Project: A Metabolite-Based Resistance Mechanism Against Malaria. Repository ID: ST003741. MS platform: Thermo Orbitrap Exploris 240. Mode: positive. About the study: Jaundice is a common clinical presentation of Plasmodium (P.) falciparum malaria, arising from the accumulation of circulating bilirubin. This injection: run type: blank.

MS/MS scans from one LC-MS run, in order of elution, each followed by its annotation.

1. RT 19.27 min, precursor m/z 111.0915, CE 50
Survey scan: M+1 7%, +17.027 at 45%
    42.0338 <31> = C2H4N+
    70.0651 <221> = C4H8N+
    91.0057 <31>
    111.0916 <1000> = C6H11N2+ precursor
Call: Ion formula C6H11N2+; adduct and structure open.

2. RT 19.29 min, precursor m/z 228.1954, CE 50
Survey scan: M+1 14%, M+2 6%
    68.9457 <609>
    81.0704 <738> = C6H9+
    95.0858 <1000> = C7H11+
Call: Ion formula C13H26NO2+; adduct and structure open.
Possible structures for C13H22O2 [M+NH4]+ (probability): Neryl propionate, CCC(=O)OCC=C(C)CCC=C(C)C, p=0.17; 1,5-Dimethyl-1-vinylhex-4-enyl propionate, C=CC(C)(CCC=C(C)C)OC(=O)CC, p=0.04; none of these, p=0.79

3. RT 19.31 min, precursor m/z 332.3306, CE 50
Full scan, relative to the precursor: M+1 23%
    58.0651 <393> = C3H8N+
    91.0542 <1000> = C7H7+
    240.2687 <287> = C16H34N+
    332.3308 <963> = C23H42N+ precursor
Call: Benzyl-dimethyl-tetradecylammonium, CCCCCCCCCCCCCC[N+](C)(C)Cc1ccccc1 or a close isomer (C23H42N, [M]+). Likely class: Benzene and substituted derivatives.
Possible structures for C23H42N [M]+ (probability): Benzyl-dimethyl-tetradecylammonium, CCCCCCCCCCCCCC[N+](C)(C)Cc1ccccc1, p=0.97; none of these, p=0.03

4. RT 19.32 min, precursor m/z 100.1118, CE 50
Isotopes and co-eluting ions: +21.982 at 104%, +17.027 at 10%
    55.0541 <369> = C4H7+
    57.0348 <199>
    83.0854 <299> = C6H11+
    100.1118 <1000> = C6H14N+ precursor
Call: Ion formula C6H14N+; adduct and structure open.

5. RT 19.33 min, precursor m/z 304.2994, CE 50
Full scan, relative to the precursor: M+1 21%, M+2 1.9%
    58.0650 <358> = C3H8N+
    91.0541 <1000> = C7H7+
    212.2370 <241> = C14H30N+
    304.2999 <720> = C21H38N+ precursor
Call: Benzododecinium, CCCCCCCCCCCC[N+](C)(C)Cc1ccccc1 or a close isomer (C21H38N, [M]+). Likely class: Benzene and substituted derivatives.
Possible structures for C21H38N [M]+ (probability): Benzododecinium, CCCCCCCCCCCC[N+](C)(C)Cc1ccccc1, p=0.97; none of these, p=0.03

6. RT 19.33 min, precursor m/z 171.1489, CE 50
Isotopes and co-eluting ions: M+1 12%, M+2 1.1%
    46.0651 <1000> = C2H8N+
    48.0085 <157>
    53.0667 <146>
    55.0541 <295> = C4H7+
    72.0444 <769> = C3H6NO+
    89.0711 <349> = C3H9N2O+
    132.1066 <159>
    161.1668 <166>
    171.1506 <275> = C9H19N2O+ precursor
Call: C9H19N2O+; most likely C9H18N2O as [M+H]+. No structure assigned.
Possible structures for C9H18N2O [M+H]+ (probability): 3-Cyclohexyl-1,1-dimethylurea, CN(C)C(=O)NC1CCCCC1, p=0.30; none of these, p=0.70

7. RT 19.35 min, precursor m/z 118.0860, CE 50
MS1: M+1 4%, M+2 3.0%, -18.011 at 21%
    55.0543 <166> = C4H7+
    72.0808 <1000> = C4H10N+
    86.0966 <145>
    118.0863 <926> = C5H12NO2+ precursor
Call: Ion formula C5H12NO2+; adduct and structure open. Likely class: Carboxylic acids and derivatives.

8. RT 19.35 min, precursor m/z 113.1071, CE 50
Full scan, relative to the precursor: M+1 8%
    70.0649 <175> = C4H8N+
    96.0810 <266> = C6H10N+
    113.1072 <1000> = C6H13N2+ precursor
Call: Ion formula C6H13N2+; adduct and structure open.
Possible structures for C6H12N2 [M+H]+ (probability): 2,4,5-trimethyl-2,3-dihydro-1H-imidazole, CC1=C(C)NC(C)N1, p=0.06; 5,6-dimethyl-1,2,3,6-tetrahydropyrazine, CC1=NCCNC1C, p=0.06; 1,2,3,6,7,8-hexahydro-1,4-diazocine, C1=NCCNCCC1, p=0.06; 1-[(2R)-pyrrolidin-2-yl]ethanimine, CC(=N)C1CCCN1, p=0.03; none of these, p=0.79

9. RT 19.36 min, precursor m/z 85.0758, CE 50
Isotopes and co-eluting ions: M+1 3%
    42.0338 <611> = C2H4N+
    44.0494 <1000> = C2H6N+
    80.9911 <37>
    85.0762 <111> = C4H9N2+ precursor
Call: Ion formula C4H9N2+; adduct and structure open.

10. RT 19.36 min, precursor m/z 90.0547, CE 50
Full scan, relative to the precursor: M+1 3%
    44.0494 <1000> = C2H6N+
    54.0500 <73>
    72.0808 <190>
    90.0549 <88> = C3H8NO2+ precursor
Call: Ion formula C3H8NO2+; adduct and structure open.
Possible structures for C3H7NO2 [M+H]+ (probability): Alanine, CC(N)C(=O)O, p=0.26; Sarcosine, CNCC(=O)O, p=0.03; beta-Alanine, NCCC(=O)O, p=0.03; none of these, p=0.68

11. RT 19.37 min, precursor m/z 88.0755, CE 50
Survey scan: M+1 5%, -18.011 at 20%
    42.0339 <133> = C2H4N+
    43.0178 <145> = C2H3O+
    70.0651 <427> = C4H8N+
    81.8745 <139>
    88.0754 <1000> = C4H10NO+ precursor
Call: C4H10NO+; most likely C4H9NO as [M+H]+. No structure assigned.
Possible structures for C4H9NO [M+H]+ (probability): Dimethylacetamide, CC(=O)N(C)C, p=0.15; N-ethylacetamide, CCNC(C)=O, p=0.06; 2-(1-Aziridinyl)ethanol, OCCN1CC1, p=0.04; none of these, p=0.75

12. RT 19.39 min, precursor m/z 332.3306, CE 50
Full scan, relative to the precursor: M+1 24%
    58.0651 <402> = C3H8N+
    91.0541 <1000> = C7H7+
    240.2682 <258> = C16H34N+
    332.3308 <742> = C23H42N+ precursor
Call: Benzyl-dimethyl-tetradecylammonium, CCCCCCCCCCCCCC[N+](C)(C)Cc1ccccc1 or a close isomer (C23H42N, [M]+).
Possible structures for C23H42N [M]+ (probability): Benzyl-dimethyl-tetradecylammonium, CCCCCCCCCCCCCC[N+](C)(C)Cc1ccccc1, p=0.97; none of these, p=0.03

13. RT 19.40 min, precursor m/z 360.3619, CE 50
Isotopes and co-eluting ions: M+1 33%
    58.0652 <490> = C3H8N+
    64.0656 <394>
    91.0542 <1000> = C7H7+
    102.9432 <402>
    268.3006 <528> = C18H38N+
    360.3629 <764> = C25H46N+ precursor
Call: Ion formula C25H46N+; adduct and structure open. Likely class: Benzene and substituted derivatives.

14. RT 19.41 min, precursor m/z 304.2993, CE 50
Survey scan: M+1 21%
    58.0651 <374> = C3H8N+
    91.0542 <1000> = C7H7+
    212.2370 <240> = C14H30N+
    272.8232 <20>
    304.2997 <766> = C21H38N+ precursor
Call: Ion formula C21H38N+; adduct and structure open. Likely class: Benzene and substituted derivatives.

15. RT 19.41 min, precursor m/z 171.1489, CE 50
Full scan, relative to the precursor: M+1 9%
    46.0651 <822> = C2H8N+
    72.0444 <1000> = C3H6NO+
    83.0854 <303> = C6H11+ from *C1CCCCC1
    89.0710 <422> = C3H9N2O+
    115.9844 <205>
    171.1490 <469> = C9H19N2O+ precursor
Call: 3-Cyclohexyl-1,1-dimethylurea, CN(C)C(=O)NC1CCCCC1; C9H18N2O, [M+H]+. No standard was run. Likely class: Organic carbonic acids and derivatives.
Possible structures for C9H18N2O [M+H]+ (probability): 3-Cyclohexyl-1,1-dimethylurea, CN(C)C(=O)NC1CCCCC1, p=0.91; none of these, p=0.09

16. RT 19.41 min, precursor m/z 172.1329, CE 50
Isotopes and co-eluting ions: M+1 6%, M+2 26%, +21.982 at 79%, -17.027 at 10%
    55.0542 <677> = C4H7+
    67.0543 <1000> = C5H7+
    108.0665 <408>
    109.1012 <792> = C8H13+
    119.8667 <429>
Call: Ion formula C9H18NO2+; adduct and structure open.

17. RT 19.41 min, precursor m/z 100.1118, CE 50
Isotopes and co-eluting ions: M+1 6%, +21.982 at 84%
    55.0539 <237> = C4H7+
    83.0854 <180> = C6H11+
    100.1119 <1000> = C6H14N+ precursor
Call: Ion formula C6H14N+; adduct and structure open.

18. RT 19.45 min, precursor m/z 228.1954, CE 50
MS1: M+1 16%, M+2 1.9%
    81.0696 <820> = C6H9+
    95.0856 <1000> = C7H11+
    160.1849 <619>
Call: Ion formula C13H26NO2+; adduct and structure open.

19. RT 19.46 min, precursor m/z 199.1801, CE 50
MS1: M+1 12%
    50.0575 <145>
    55.0541 <177> = C4H7+
    74.0961 <1000> = C4H12N+
    100.0008 <179>
    123.8971 <146>
Call: Ion formula C11H23N2O+; adduct and structure open.
Possible structures for C11H22N2O [M+H]+ (probability): 3-cyclohexyl-1,1-diethylurea, CCN(CC)C(=O)NC1CCCCC1, p=0.18; 1-butyl-3-cyclohexylurea, CCCCNC(=O)NC1CCCCC1, p=0.05; none of these, p=0.77

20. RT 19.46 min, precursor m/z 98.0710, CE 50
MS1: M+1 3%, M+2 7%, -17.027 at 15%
    42.0337 <112> = C2H4N+
    54.0337 <184> = C3H4N+
    57.0447 <305> = C2H5N2+
    71.0601 <27> = C3H7N2+
    81.0446 <394> = C4H5N2+
    98.0712 <1000> = C4H8N3+ precursor
Call: Ion formula C4H8N3+; adduct and structure open.

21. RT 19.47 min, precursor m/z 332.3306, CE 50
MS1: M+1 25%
    58.0650 <383> = C3H8N+
    91.0541 <1000> = C7H7+
    240.2685 <253> = C16H34N+
    332.3306 <611> = C23H42N+ precursor
Call: Benzyl-dimethyl-tetradecylammonium, CCCCCCCCCCCCCC[N+](C)(C)Cc1ccccc1 or a close isomer (C23H42N, [M]+).
Possible structures for C23H42N [M]+ (probability): Benzyl-dimethyl-tetradecylammonium, CCCCCCCCCCCCCC[N+](C)(C)Cc1ccccc1, p=0.97; none of these, p=0.03

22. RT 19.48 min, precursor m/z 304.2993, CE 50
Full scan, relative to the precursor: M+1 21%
    58.0651 <378> = C3H8N+
    91.0542 <1000> = C7H7+
    212.2374 <287> = C14H30N+
    304.2996 <874> = C21H38N+ precursor
Call: Benzododecinium, CCCCCCCCCCCC[N+](C)(C)Cc1ccccc1 or a close isomer (C21H38N, [M]+). Likely class: Benzene and substituted derivatives.
Possible structures for C21H38N [M]+ (probability): Benzododecinium, CCCCCCCCCCCC[N+](C)(C)Cc1ccccc1, p=0.97; none of these, p=0.03

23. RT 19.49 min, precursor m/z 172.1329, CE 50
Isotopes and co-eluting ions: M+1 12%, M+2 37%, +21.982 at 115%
    67.0542 <1000> = C5H7+
    73.0404 <387>
    109.1012 <884> = C8H13+
    138.1402 <397>
Call: Ion formula C9H18NO2+; adduct and structure open.

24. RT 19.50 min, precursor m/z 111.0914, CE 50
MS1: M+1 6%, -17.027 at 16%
    42.0215 <24>
    43.0540 <26> = C3H7+
    70.0651 <150> = C4H8N+
    91.0060 <27>
    111.0916 <1000> = C6H11N2+ precursor
Call: Ion formula C6H11N2+; adduct and structure open.

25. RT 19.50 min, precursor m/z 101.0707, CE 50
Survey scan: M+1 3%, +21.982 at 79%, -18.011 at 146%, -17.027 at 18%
    59.0603 <1000> = C2H7N2+
    60.0443 <113> = C2H6NO+
    84.0388 <87>
    101.0708 <129> = C4H9N2O+ precursor
Call: Ion formula C4H9N2O+; adduct and structure open.

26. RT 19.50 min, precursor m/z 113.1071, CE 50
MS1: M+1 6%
    42.0338 <212> = C2H4N+
    70.0652 <215> = C4H8N+
    83.0602 <251> = C4H7N2+
    96.0809 <484> = C6H10N+
    113.1072 <1000> = C6H13N2+ precursor
Call: C6H13N2+; most likely C6H12N2 as [M+H]+. No structure assigned.

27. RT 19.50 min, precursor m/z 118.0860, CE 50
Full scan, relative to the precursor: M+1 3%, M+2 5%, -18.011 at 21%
    42.0505 <146>
    55.0542 <196> = C4H7+
    72.0807 <1000> = C4H10N+
    86.0963 <187>
    118.0862 <842> = C5H12NO2+ precursor
Call: Ion formula C5H12NO2+; adduct and structure open. Likely class: Carboxylic acids and derivatives.

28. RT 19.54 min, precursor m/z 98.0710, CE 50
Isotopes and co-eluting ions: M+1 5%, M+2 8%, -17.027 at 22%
    53.0680 <52>
    54.0337 <58> = C3H4N+
    57.0448 <136> = C2H5N2+
    63.0190 <42>
    81.0447 <291> = C4H5N2+
    98.0712 <1000> = C4H8N3+ precursor
Call: Ion formula C4H8N3+; adduct and structure open.

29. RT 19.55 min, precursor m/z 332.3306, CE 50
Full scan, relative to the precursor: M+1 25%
    58.0650 <382> = C3H8N+
    91.0541 <1000> = C7H7+
    240.2684 <237> = C16H34N+
    332.3308 <722> = C23H42N+ precursor
Call: Benzyl-dimethyl-tetradecylammonium, CCCCCCCCCCCCCC[N+](C)(C)Cc1ccccc1 or a close isomer (C23H42N, [M]+). Likely class: Benzene and substituted derivatives.
Possible structures for C23H42N [M]+ (probability): Benzyl-dimethyl-tetradecylammonium, CCCCCCCCCCCCCC[N+](C)(C)Cc1ccccc1, p=0.97; none of these, p=0.03

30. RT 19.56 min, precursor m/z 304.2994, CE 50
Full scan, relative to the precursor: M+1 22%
    58.0651 <307> = C3H8N+
    76.9966 <20>
    91.0541 <1000> = C7H7+
    212.2370 <251> = C14H30N+
    304.2995 <693> = C21H38N+ precursor
Call: Ion formula C21H38N+; adduct and structure open.
